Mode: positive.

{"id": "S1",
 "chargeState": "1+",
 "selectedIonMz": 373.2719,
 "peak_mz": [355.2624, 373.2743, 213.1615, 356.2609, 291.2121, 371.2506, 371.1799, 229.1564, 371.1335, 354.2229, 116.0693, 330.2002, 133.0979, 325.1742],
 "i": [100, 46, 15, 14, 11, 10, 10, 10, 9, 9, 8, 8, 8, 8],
 "ion": ["C24H35O2+ (H2O lost)", "C24H37O3+ precursor", "C16H21+", "", "", "", "", "C16H21O+", "", "", "", "", "", ""]}
Result: Ion formula C24H37O3+; adduct and structure open. It comes off at 268 s.

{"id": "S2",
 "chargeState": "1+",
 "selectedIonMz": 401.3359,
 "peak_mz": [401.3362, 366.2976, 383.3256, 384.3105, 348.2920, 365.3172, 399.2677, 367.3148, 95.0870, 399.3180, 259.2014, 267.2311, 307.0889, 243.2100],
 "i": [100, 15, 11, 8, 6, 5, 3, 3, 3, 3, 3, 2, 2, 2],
 "ion": ["C22H45N2O4+ precursor", "C22H40NO3+ (H2O + NH3 lost)", "C22H43N2O3+ (H2O lost)", "C22H42NO4+ (NH3 lost)", "", "", "", "", "", "", "C13H27N2O3+", "C17H31O2+", "", ""]}
Result: Ion formula C22H45N2O4+; adduct and structure open. It comes off at 276 s.

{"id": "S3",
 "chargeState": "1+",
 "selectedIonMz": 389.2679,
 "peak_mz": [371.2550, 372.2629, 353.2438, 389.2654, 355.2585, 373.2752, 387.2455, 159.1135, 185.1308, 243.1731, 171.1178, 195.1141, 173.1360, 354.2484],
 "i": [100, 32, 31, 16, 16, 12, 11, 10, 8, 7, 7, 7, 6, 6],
 "ion": ["C24H35O3+ (H2O lost)", "C24H36O3+•", "C24H33O2+ (2 H2O lost)", "C24H37O4+ precursor", "", "", "", "", "C14H17+", "C17H23O+", "", "C15H15+", "", ""]}
Result: Ion formula C24H37O4+; adduct and structure open. It comes off at 283 s.
Chance of each structure for C24H36O4 [M+H]+: 3,12-Diketocholanic acid, CC(CCC(=O)O)C1CCC2C3CCC4CC(=O)CCC4(C)C3CC(=O)C12C (19%); 3,11-Dioxo-5beta-cholan-24-oic Acid, CC(CCC(=O)O)C1CCC2C3CCC4CC(=O)CCC4(C)C3C(=O)CC12C (5%); something else (76%)

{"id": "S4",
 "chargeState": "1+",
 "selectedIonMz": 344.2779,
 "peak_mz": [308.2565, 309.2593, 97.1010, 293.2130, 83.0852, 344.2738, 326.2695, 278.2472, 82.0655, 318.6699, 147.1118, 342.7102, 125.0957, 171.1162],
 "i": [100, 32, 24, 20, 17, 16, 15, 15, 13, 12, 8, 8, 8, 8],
 "ion": ["C19H34NO2+ (2 H2O lost)", "", "C7H13+", "", "C6H11+", "C19H38NO4+ precursor", "", "C18H32NO+ (CH6O3 lost)", "C5H8N+", "", "", "", "C8H13O+", "C13H15+"]}
Result: Ion formula C19H38NO4+; adduct and structure open. It comes off at 282 s.

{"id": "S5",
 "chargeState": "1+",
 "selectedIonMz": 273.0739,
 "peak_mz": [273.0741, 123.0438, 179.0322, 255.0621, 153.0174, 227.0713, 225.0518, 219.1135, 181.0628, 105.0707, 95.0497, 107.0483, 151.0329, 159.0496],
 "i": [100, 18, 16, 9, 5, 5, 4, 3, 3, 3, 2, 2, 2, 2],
 "ion": ["C15H13O5+ precursor", "C7H7O2+", "C9H7O4+ (C6H6O lost)", "C15H11O4+ (H2O lost)", "C7H5O4+", "", "C14H9O3+ (CH4O2 lost)", "", "C13H9O+ (C2H4O4 lost)", "", "C6H7O+", "C7H7O+", "", ""]}
Result: Ion C15H13O5+, likely [M+H]+ of C15H12O5; structure open. It comes off at 250 s.

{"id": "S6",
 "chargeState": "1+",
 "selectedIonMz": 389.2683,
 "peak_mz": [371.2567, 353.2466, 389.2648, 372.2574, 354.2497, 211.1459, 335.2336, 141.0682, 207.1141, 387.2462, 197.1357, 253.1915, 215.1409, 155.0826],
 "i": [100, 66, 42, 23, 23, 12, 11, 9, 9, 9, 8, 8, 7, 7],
 "ion": ["C24H35O3+ (H2O lost)", "C24H33O2+ (2 H2O lost)", "C24H37O4+ precursor", "", "", "C16H19+", "C24H31O+ (3 H2O lost)", "C11H9+", "C16H15+", "", "", "C19H25+", "C15H19O+", ""]}
Result: Ion formula C24H37O4+; adduct and structure open. It comes off at 270 s.
Chance of each structure: 3beta-Hydroxy-11-oxo-5beta-chol-8-en-24-oic Acid, CC(CCC(=O)O)C1CCC2C3=C(C(=O)CC21C)C1(C)CCC(O)CC1CC3 as [M+H]+ (4%); 3,12-Diketocholanic acid, CC(CCC(=O)O)C1CCC2C3CCC4CC(=O)CCC4(C)C3CC(=O)C12C as [M+H]+ (4%); 3beta,7alpha,12alpha-Trihydroxychol-5-en-24-oic Acid, CC(CCC(=O)O)C1CCC2C3C(O)C=C4CC(O)CCC4(C)C3CC(O)C12C as [M+H-H2O]+ (3%); something else (89%)

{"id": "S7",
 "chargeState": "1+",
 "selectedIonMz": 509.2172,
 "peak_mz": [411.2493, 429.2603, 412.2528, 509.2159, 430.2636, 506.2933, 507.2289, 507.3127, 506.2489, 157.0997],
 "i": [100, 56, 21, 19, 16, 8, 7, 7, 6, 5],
 "ion": ["C24H36NaO4+ (H2O4S lost)", "C24H38NaO5+ (SO3 lost)", "", "C24H38NaO8S+ precursor", "", "", "", "", "", "C12H13+"]}
Result: Ion C24H38NaO8S+, likely [M+Na]+ of C24H38O8S; structure open. Likely class: Steroids and steroid derivatives. It comes off at 282 s.
Chance of each structure for C24H38O8S [M+Na]+: CC(CCC(=O)O)C1CCC2C3C(O)CC4CC(OS(=O)(=O)O)CCC4(C)C3CC(=O)C12C (in silico) (13%); CC(CCC(=O)O)C1CCC2C3C(OS(=O)(=O)O)CC4CC(=O)CCC4(C)C3CC(O)C12C (13%); CC(CCC(=O)O)C1CCC2C3C(=O)CC4CC(O)CCC4(C)C3CC(OS(=O)(=O)O)C12C (in silico) (3%); something else (71%)

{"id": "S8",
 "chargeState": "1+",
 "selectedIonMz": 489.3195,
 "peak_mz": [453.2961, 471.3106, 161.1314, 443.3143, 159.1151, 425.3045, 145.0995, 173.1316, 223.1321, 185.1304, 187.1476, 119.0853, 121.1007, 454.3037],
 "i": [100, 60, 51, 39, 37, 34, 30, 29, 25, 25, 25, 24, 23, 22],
 "ion": ["C29H41O4+ (2 H2O lost)", "C29H43O5+ (H2O lost)", "C12H17+", "C28H43O4+ (CH2O2 lost)", "C12H15+", "C28H41O3+ (CH2O2 + H2O lost)", "C11H13+", "C13H17+", "C13H19O3+", "C14H17+", "C14H19+", "C9H11+", "C9H13+", "C29H42O4+•"]}
Result: Ion formula C29H45O6+; adduct and structure open. It comes off at 275 s.
Chance of each structure for C29H44O6 [M+H]+: CC1(C)CCC2(C(=O)O)CCC3=C(CCC4C3(C)CCC3C4(C)CC(O)C(O)C3(C)C(=O)O)C2C1 (12%); something else (88%)

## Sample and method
Source: Mus musculus
MS platform: maXis
Strain: C57Bl/6
Material: feces
Method: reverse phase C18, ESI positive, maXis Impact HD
Time: 6 months
Antibiotics: none
Genotype: wild type
Extract: ethanol-water (9:1)
Treatment: normal chow diet
Project: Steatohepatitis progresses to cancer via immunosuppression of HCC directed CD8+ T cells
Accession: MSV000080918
